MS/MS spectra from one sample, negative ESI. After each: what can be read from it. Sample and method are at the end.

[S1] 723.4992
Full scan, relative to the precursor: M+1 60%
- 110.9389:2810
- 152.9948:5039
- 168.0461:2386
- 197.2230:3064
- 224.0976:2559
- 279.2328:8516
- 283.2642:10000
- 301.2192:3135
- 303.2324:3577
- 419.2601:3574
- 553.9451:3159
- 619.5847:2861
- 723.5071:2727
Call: Level 3: PA 18:0_20:4 | C41H73O8P | [M-H]-. It comes off at 1132 s. Energy setting: 25.
Assigned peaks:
- 303.2324 = C20H31O2-
- 283.2642 = C18H35O2-
- 279.2328 = C18H31O2-
- 152.9948 = C3H6O5P-

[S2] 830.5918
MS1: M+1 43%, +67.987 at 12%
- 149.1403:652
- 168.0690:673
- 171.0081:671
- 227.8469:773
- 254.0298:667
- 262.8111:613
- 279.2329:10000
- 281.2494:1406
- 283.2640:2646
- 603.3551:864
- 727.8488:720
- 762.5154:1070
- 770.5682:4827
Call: PC 36:2, C44H84NO8P, [M+HCOO]-; phosphatidylcholine by its class-specific fragments. It comes off at 1144 s. Energy setting: 25.
Assigned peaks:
- 770.5682 = C43H81NO8P- (C2H4O2 lost)
- 283.2640 = C18H35O2-
- 281.2494 = C18H33O2-
- 279.2329 = C18H31O2-
- 254.0298 = C10H8NO7-

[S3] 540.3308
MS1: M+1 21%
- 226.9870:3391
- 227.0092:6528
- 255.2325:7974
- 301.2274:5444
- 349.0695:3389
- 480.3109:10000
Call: lysophosphatidylcholine; LPC 16:0; C24H50NO7P; [M+HCOO]-. It comes off at 1315 s. Energy setting: 25.
Assigned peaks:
- 255.2325 = C16H31O2-

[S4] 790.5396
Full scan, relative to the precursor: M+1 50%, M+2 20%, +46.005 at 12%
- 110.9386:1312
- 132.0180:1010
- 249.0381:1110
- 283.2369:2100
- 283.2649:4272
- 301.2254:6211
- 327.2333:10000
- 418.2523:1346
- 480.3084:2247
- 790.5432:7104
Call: Ion C45H77NO8P-, likely [M-H]- of C45H78NO8P; structure open. Class: Glycerophospholipids. It comes off at 1082 s. Energy setting: 25.
Assigned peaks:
- 790.5432 = precursor
- 480.3084 = C23H47NO7P-
- 418.2523 = C24H37NO3P-
- 327.2333 = C22H31O2-
- 283.2649 = C18H35O2-

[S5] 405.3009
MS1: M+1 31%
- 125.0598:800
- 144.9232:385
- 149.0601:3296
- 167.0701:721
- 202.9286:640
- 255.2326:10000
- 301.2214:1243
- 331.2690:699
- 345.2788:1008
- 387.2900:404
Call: Ion formula C25H41O4-; adduct and structure open. It comes off at 1064 s. Energy setting: 25.
Assigned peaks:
- 387.2900 = C25H39O3- (H2O lost)
- 345.2788 = C23H37O2- (C2H4O2 lost)
- 255.2326 = C16H31O2-
- 149.0601 = C9H9O2-
- 125.0598 = C7H9O2-

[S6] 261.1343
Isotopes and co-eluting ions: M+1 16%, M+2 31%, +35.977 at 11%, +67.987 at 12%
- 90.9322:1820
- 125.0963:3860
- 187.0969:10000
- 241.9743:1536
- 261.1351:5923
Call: Ion formula C12H21O6-; adduct and structure open. Class: Hydroxy acids and derivatives. It comes off at 1425 s. Energy setting: 25.
Assigned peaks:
- 261.1351 = precursor
- 187.0969 = C9H15O4- (C3H6O2 lost)
- 125.0963 = C8H13O-

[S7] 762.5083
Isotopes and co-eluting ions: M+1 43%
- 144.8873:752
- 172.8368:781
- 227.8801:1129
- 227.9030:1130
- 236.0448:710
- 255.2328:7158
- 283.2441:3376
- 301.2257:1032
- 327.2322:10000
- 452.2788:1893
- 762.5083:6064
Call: Ion C43H73NO8P-, likely [M-H]- of C43H74NO8P; structure open. Class: Glycerophospholipids. It comes off at 982 s. Energy setting: 25.
Assigned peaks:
- 762.5083 = precursor
- 452.2788 = C21H43NO7P-
- 327.2322 = C22H31O2-
- 255.2328 = C16H31O2-

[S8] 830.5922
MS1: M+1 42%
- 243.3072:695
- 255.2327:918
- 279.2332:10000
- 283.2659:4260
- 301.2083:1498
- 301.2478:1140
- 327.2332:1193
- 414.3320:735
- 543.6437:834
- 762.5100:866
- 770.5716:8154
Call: Ion C45H85NO10P-, likely [M+HCOO]- of C44H84NO8P; structure open. Class: Glycerophospholipids. It comes off at 1045 s. Energy setting: 25.
Assigned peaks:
- 770.5716 = C43H81NO8P- (C2H4O2 lost)
- 327.2332 = C22H31O2-
- 279.2332 = C18H31O2-
- 255.2327 = C16H31O2-

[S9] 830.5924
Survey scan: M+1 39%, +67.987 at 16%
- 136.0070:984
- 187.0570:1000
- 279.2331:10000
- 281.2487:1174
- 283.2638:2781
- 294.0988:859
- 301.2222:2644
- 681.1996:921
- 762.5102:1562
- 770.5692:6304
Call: [M+HCOO]- of PC 36:2, C44H84NO8P (rule-based lipid annotation). It comes off at 1109 s. Energy setting: 25.
Assigned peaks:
- 770.5692 = C43H81NO8P- (C2H4O2 lost)
- 294.0988 = C14H16NO6-
- 283.2638 = C18H35O2-
- 281.2487 = C18H33O2-
- 279.2331 = C18H31O2-

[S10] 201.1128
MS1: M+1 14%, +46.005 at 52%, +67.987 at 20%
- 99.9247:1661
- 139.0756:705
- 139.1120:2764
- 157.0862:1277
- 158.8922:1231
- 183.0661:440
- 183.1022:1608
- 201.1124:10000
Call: Ion formula C10H17O4-; adduct and structure open. Class: Fatty Acyls. It comes off at 1265 s. Energy setting: 25.
Assigned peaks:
- 201.1124 = precursor
- 183.1022 = C10H15O3- (H2O lost)
- 157.0862 = C8H13O3- (C2H4O lost)
- 139.1120 = C9H15O- (CH2O3 lost)
- 139.0756 = C8H11O2- (C2H6O2 lost)

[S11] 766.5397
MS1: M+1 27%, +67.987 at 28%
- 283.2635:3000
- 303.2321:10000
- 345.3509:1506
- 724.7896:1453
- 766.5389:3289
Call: Lipid PE 38:4 (C43H78NO8P, [M-H]-); chains and positions are not fixed. It comes off at 1344 s. Energy setting: 25.
Assigned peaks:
- 766.5389 = precursor
- 303.2321 = C20H31O2-
- 283.2635 = C18H35O2-

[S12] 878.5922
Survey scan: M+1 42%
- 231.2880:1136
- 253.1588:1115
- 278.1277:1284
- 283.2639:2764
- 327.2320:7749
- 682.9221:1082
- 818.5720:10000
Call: phosphatidylcholine; PC 18:0_22:6; C48H84NO8P; [M+HCOO]-. It comes off at 1048 s. Energy setting: 25.
Assigned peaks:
- 818.5720 = C47H81NO8P- (C2H4O2 lost)
- 327.2320 = C22H31O2-
- 283.2639 = C18H35O2-
- 253.1588 = C18H21O-

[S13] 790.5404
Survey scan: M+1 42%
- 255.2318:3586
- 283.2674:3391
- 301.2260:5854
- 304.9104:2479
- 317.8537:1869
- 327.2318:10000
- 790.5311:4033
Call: Ion C45H77NO8P-, likely [M-H]- of C45H78NO8P; structure open. Class: Glycerophospholipids. It comes off at 1307 s. Energy setting: 25.
Assigned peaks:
- 790.5311 = precursor
- 327.2318 = C22H31O2-
- 255.2318 = C16H31O2-

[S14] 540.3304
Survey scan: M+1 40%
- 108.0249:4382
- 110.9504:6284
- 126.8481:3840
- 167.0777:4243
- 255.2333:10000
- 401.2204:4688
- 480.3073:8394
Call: LPC 16:0, C24H50NO7P, [M+HCOO]-; lysophosphatidylcholine by its class-specific fragments. The spectrum gives chain length, not branching or attachment site. It comes off at 1293 s. Energy setting: 25.
Assigned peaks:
- 255.2333 = C16H31O2-

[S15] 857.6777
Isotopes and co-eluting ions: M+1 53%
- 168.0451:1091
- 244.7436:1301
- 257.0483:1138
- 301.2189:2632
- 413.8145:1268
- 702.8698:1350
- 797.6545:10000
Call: Lipid SM 42:2;O2 (C47H93N2O6P, [M+HCOO]-); chains and positions are not fixed. It comes off at 1134 s. Energy setting: 25.
Assigned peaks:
- 797.6545 = C46H90N2O6P- (C2H4O2 lost)
- 168.0451 = C11H6NO-

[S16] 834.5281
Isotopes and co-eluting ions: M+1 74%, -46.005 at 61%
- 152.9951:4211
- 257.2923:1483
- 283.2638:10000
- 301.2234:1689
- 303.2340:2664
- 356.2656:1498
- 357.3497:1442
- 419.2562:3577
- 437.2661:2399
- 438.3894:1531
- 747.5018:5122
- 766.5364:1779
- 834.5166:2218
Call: Ion formula C46H77NO10P-; adduct and structure open. Class: Glycerophospholipids. It comes off at 964 s. Energy setting: 25.
Assigned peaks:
- 437.2661 = C21H42O7P-
- 419.2562 = C21H40O6P-
- 283.2638 = C18H35O2-
- 152.9951 = C3H6O5P-

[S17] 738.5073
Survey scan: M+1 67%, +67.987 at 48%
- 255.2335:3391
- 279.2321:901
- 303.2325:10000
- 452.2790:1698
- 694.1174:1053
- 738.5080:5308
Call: Ion C41H73NO8P-, likely [M-H]- of C41H74NO8P; structure open. Class: Glycerophospholipids. It comes off at 1062 s. Energy setting: 25.
Assigned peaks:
- 738.5080 = precursor
- 452.2790 = C21H43NO7P-
- 303.2325 = C20H31O2-
- 279.2321 = C18H31O2-
- 255.2335 = C16H31O2-

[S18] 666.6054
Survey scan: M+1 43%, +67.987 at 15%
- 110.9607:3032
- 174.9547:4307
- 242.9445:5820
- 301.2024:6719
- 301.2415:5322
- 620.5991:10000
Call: Ion formula C41H80NO5-; adduct and structure open. Class: Sphingolipids. It comes off at 1254 s. Energy setting: 25.
Assigned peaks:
- 620.5991 = C40H78NO3- (CH2O2 lost)
- 301.2415 = C20H31NO-•
- 301.2024 = C16H29O5-

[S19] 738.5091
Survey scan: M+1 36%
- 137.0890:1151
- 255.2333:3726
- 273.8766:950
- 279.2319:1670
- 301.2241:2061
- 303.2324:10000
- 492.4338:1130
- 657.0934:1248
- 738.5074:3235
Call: Ion C41H73NO8P-, likely [M-H]- of C41H74NO8P; structure open. Class: Glycerophospholipids. It comes off at 1146 s. Energy setting: 25.
Assigned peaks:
- 738.5074 = precursor
- 303.2324 = C20H31O2-
- 279.2319 = C18H31O2-
- 255.2333 = C16H31O2-

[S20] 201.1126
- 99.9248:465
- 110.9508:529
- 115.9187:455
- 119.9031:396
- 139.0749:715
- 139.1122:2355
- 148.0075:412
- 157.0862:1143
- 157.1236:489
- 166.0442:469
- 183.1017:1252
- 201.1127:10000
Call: Ion formula C10H17O4-; adduct and structure open. Class: Fatty Acyls. It comes off at 1371 s. Energy setting: 25.
Assigned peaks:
- 201.1127 = precursor
- 183.1017 = C10H15O3- (H2O lost)
- 157.1236 = C9H17O2- (CO2 lost)
- 157.0862 = C8H13O3- (C2H4O lost)
- 139.1122 = C9H15O- (CH2O3 lost)

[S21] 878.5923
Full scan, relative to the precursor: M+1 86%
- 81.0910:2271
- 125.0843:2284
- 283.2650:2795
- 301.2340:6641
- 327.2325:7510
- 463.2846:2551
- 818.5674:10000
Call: phosphatidylcholine; PC 18:0_22:6; C48H84NO8P; [M+HCOO]-. It comes off at 1006 s. Energy setting: 25.
Assigned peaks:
- 818.5674 = C47H81NO8P- (C2H4O2 lost)
- 463.2846 = C30H39O4-
- 327.2325 = C22H31O2-
- 283.2650 = C18H35O2-

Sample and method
Source: Mus musculus
Mass spectrometer: Thermo Q Exactive Plus Orbitrap
Time: 3 h NAC
Treatment: 24 h fasting then N-acetylcysteine
Genotype: wild type
Material: liver
Method: negative mode, reversed phase C18
Project: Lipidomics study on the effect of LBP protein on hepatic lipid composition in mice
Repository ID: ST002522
